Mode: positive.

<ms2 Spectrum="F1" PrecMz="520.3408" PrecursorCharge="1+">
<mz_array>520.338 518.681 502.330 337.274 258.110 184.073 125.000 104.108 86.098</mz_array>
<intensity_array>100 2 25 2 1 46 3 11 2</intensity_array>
<ion>"C26H51NO7P+ (precursor)" "" "C26H49NO6P+ (loss of H2O)" "C21H37O3+" "" "C5H15NO4P+" "C2H6O4P+" "C5H14NO+" ""</ion>
</ms2>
LPC 18:2, C26H50NO7P, [M+H]+; lysophosphatidylcholine by its class-specific fragments. Eluted at 1.3 min.

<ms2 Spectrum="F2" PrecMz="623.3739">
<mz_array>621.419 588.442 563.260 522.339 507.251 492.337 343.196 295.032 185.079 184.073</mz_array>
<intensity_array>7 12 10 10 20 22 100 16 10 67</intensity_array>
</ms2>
Not annotated. Eluted at 1.8 min.

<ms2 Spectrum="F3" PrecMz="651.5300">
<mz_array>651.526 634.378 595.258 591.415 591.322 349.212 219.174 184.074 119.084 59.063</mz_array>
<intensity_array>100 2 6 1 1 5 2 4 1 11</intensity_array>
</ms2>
Unknown. Eluted at 1.9 min.

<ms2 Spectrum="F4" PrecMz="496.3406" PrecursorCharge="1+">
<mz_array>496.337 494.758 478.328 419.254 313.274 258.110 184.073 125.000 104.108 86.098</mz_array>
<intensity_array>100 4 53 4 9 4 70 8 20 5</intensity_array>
<ion>"C24H51NO7P+ (precursor)" "" "C24H49NO6P+ (loss of H2O)" "C21H40O6P+ (loss of C3H11NO)" "C19H37O3+" "C8H21NO6P+" "C5H15NO4P+" "C2H6O4P+" "C5H14NO+" ""</ion>
</ms2>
Level 3: LPC 16:0 | C24H50NO7P | [M+H]+. Eluted at 1.5 min.

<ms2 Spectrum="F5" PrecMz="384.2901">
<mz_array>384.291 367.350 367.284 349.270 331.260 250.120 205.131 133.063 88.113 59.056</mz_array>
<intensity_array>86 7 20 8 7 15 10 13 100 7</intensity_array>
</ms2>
Unassigned. Eluted at 1.3 min.

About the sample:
Organism or sample type: Homo sapiens
Study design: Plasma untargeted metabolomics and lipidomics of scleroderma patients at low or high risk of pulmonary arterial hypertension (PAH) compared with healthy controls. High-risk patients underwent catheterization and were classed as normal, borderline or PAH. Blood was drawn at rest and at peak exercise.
Run details: material: plasma; treatment: peak exercise; clinical group: scleroderma, high risk, borderline pulmonary pressures; method: reversed-phase LC-MS, positive mode, QTOF
Project: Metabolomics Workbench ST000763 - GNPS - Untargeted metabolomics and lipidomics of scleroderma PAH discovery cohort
